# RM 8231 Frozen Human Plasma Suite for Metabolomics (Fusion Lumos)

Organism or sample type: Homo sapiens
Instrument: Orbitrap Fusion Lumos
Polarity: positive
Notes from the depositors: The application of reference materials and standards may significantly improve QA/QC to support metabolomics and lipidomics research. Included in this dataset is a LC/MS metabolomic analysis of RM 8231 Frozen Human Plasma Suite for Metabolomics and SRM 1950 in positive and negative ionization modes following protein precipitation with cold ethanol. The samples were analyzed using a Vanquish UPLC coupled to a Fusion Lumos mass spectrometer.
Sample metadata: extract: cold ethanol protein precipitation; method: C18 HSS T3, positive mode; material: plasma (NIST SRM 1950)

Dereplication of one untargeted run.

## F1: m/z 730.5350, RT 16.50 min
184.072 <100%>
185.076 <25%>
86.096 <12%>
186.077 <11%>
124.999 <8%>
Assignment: Lipid: PC 32:2 (C40H76NO8P, [M+H]+).
Fragment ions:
  86.096: C5H12N+
  124.999: C2H6O4P+
  184.072: C5H15NO4P+

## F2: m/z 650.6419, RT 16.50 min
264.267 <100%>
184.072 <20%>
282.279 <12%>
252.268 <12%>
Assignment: ceramide; Cer 18:1;O2/24:0; C42H83NO3; [M+H]+.
Fragment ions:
  264.267: C18H34N+

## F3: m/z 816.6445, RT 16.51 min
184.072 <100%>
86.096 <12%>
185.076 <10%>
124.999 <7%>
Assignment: Lipid: PC 38:1 (C46H90NO8P, [M+H]+).
Fragment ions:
  86.096: C5H12N+
  124.999: C2H6O4P+
  184.072: C5H15NO4P+

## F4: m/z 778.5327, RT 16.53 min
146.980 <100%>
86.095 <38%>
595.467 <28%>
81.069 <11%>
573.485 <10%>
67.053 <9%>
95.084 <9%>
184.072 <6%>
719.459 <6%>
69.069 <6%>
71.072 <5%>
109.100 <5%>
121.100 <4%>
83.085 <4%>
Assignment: [M+Na]+ of PC 34:3, C42H78NO8P.
Fragment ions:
  67.053: C5H7+
  69.069: C5H9+
  81.069: C6H9+
  83.085: C6H11+
  86.095: C5H12N+
  95.084: C7H11+
  109.100: C8H13+
  121.100: C9H13+
  146.980: C2H5NaO4P+

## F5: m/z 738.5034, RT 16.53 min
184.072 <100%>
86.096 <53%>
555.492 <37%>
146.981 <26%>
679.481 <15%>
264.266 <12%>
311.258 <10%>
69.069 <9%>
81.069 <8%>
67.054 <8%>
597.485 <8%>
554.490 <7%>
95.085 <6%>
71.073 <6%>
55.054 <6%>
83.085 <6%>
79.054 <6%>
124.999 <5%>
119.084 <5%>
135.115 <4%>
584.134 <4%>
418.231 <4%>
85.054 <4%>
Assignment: The ion is C41H73NO8P+. Class: Glycerophospholipids.
Fragment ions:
  55.054: C4H7+
  67.054: C5H7+
  69.069: C5H9+
  79.054: C6H7+
  81.069: C6H9+
  83.085: C6H11+
  86.096: C5H12N+
  95.085: C7H11+
  119.084: C9H11+
  124.999: C2H6O4P+
  135.115: C10H15+
  184.072: C5H15NO4P+
  264.266: C18H34N+
  418.231: C20H37NO6P+
  554.490: C37H64NO2+ (loss of C4H9O6P)
  555.492: C34H67O5+ (loss of C7H6NO3P)
  597.485: C39H65O4+ (loss of C2H8NO4P)

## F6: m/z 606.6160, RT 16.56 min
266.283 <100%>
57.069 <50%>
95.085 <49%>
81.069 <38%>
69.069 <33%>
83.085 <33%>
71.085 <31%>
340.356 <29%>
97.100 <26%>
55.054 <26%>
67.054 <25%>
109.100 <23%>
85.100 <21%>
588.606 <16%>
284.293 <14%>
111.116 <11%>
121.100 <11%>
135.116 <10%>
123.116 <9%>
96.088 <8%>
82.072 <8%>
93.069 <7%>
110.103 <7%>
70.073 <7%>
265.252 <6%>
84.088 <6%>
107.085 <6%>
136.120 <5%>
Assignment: The ion is C40H80NO2+.
Fragment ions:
  55.054: C4H7+
  57.069: C4H9+
  67.054: C5H7+
  69.069: C5H9+
  71.085: C5H11+
  81.069: C6H9+
  83.085: C6H11+
  85.100: C6H13+
  93.069: C7H9+
  95.085: C7H11+
  97.100: C7H13+
  107.085: C8H11+
  109.100: C8H13+
  111.116: C8H15+
  121.100: C9H13+
  123.116: C9H15+
  135.116: C10H15+
  266.283: C18H36N+
  284.293: C18H38NO+
  340.356: C22H46NO+

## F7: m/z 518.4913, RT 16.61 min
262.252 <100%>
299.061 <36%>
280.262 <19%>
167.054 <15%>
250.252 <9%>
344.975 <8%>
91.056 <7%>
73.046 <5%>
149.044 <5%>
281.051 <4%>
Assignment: C34H64NO2+; most likely C34H65NO3 as [M+H-H2O]+. No structure assigned.
Fragment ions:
  250.252: C17H32N+
  262.252: C18H32N+
  280.262: C18H34NO+

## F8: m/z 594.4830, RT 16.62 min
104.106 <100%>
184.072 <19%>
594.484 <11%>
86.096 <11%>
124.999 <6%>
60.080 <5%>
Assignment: The ion is C32H69NO6P+. Class: Glycerophospholipids.
Fragment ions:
  60.080: C3H10N+
  86.096: C5H12N+
  104.106: C5H14NO+
  124.999: C2H6O4P+
  184.072: C5H15NO4P+
  594.484: C32H69NO6P+ (precursor)

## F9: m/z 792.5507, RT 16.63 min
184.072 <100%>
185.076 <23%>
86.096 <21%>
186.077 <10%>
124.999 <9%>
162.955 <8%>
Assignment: Best ion formula, uncertain: C45H79NO8P+.
Fragment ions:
  86.096: C5H12N+
  124.999: C2H6O4P+
  184.072: C5H15NO4P+

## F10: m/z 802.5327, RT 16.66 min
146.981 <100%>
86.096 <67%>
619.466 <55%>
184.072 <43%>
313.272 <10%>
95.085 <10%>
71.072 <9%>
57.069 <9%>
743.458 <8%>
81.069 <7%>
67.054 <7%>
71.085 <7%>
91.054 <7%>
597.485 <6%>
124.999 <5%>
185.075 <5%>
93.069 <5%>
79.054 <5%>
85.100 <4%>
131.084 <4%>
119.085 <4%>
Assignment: [M+Na]+ of PC 36:5, C44H78NO8P.
Fragment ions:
  57.069: C4H9+
  67.054: C5H7+
  71.085: C5H11+
  79.054: C6H7+
  81.069: C6H9+
  85.100: C6H13+
  86.096: C5H12N+
  91.054: C7H7+
  93.069: C7H9+
  95.085: C7H11+
  119.085: C9H11+
  131.084: C10H11+
  146.981: C2H5NaO4P+
  313.272: C19H37O3+
  597.485: C39H65O4+
  743.458: C41H69NaO8P+ (loss of C3H9N)

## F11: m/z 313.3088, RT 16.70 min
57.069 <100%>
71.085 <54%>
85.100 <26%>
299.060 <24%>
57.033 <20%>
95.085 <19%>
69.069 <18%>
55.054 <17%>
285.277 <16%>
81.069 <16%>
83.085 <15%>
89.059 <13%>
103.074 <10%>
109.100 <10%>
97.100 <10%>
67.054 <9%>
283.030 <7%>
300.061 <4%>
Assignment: C20H41O2+; most likely C20H40O2 as [M+H]+. No structure assigned.
Fragment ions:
  55.054: C4H7+
  57.033: C3H5O+
  57.069: C4H9+
  67.054: C5H7+
  69.069: C5H9+
  71.085: C5H11+
  81.069: C6H9+
  83.085: C6H11+
  85.100: C6H13+
  95.085: C7H11+
  97.100: C7H13+
  103.074: C5H11O2+
  109.100: C8H13+
  285.277: C18H37O2+ (loss of C2H4)
Ranked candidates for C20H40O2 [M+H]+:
  eicosanoate, CCCCCCCCCCCCCCCCCCCC(=O)O, p=13%
  Butyl palmitate, CCCCCCCCCCCCCCCC(=O)OCCCC, p=9%
  Isobutyl palmitate, CCCCCCCCCCCCCCCC(=O)OCC(C)C, p=5%
  ethyl stearate, CCCCCCCCCCCCCCCCCC(=O)OCC, p=4%
  heptadecyl propanoate, CCCCCCCCCCCCCCCCCOC(=O)CC, p=3%
  other, p=66%

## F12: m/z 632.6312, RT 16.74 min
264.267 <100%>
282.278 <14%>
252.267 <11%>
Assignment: [M+H-H2O]+ of Cer 18:1;O2/24:0, C42H83NO3 (rule-based lipid annotation). Double-bond positions are not determined.
Fragment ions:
  252.267: C17H34N+
  264.267: C18H34N+

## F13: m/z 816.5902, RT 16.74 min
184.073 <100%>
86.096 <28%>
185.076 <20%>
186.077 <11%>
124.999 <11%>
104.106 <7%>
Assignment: [M+H]+ of PC O-40:8, C48H82NO7P (rule-based lipid annotation).
Fragment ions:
  86.096: C5H12N+
  104.106: C5H14NO+
  124.999: C2H6O4P+
  184.073: C5H15NO4P+

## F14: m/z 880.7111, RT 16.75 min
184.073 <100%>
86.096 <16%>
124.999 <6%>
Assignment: [M+H]+ of PC O-44:4, C52H98NO7P (rule-based lipid annotation). Sum composition; the individual chains are not resolved.
Fragment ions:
  86.096: C5H12N+
  124.999: C2H6O4P+
  184.073: C5H15NO4P+

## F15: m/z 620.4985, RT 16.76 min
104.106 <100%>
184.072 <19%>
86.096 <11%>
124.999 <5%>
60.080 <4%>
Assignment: [M+H]+ of LPC O-26:1, C34H70NO6P.
Fragment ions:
  60.080: C3H10N+
  86.096: C5H12N+
  104.106: C5H14NO+
  124.999: C2H6O4P+
  184.072: C5H15NO4P+

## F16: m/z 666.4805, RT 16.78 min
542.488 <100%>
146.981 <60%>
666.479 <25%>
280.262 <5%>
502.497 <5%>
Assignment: C36H70NNaO6P+; most likely C36H70NO6P as [M+Na]+. No structure assigned.
Fragment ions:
  146.981: C2H5NaO4P+
  280.262: C18H34NO+
  542.488: C34H65NNaO2+ (loss of C2H5O4P)
  666.479: C36H70NNaO6P+ (precursor)
Ranked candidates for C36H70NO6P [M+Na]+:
  CCCCCCCCCCCCCC=CC(O)C(COP1(=O)OCCO1)NC(=O)CCCCCCCCCCCCCCC (in silico), p=21%
  other, p=79%

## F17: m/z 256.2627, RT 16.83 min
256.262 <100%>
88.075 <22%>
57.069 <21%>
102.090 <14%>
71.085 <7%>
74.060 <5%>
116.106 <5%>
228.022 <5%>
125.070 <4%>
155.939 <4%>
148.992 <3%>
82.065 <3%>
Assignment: The ion is C16H34NO+.
Fragment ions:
  57.069: C4H9+ (loss of C12H25NO)
  71.085: C5H11+ (loss of C11H23NO)
  74.060: C3H8NO+ (loss of C13H26)
  82.065: C5H8N+ (loss of C11H26O)
  88.075: C4H10NO+ (loss of C12H24)
  102.090: C5H12NO+ (loss of C11H22)
  116.106: C6H14NO+ (loss of C10H20)
  256.262: C16H34NO+ (precursor)

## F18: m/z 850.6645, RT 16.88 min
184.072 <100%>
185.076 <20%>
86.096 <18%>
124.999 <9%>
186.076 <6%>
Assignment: [M+H]+ of PC O-42:5, C50H92NO7P (rule-based lipid annotation).
Fragment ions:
  86.096: C5H12N+
  124.999: C2H6O4P+
  184.072: C5H15NO4P+

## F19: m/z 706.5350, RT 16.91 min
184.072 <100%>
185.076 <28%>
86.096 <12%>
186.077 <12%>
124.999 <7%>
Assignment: Lipid: PC 30:0 (C38H76NO8P, [M+H]+).
Fragment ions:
  86.096: C5H12N+
  124.999: C2H6O4P+
  184.072: C5H15NO4P+

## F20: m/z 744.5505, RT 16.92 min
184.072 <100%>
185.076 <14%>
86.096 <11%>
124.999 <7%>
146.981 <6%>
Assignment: C41H79NO8P+; most likely C41H78NO8P as [M+H]+. No structure assigned.
Fragment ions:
  86.096: C5H12N+
  124.999: C2H6O4P+
  184.072: C5H15NO4P+
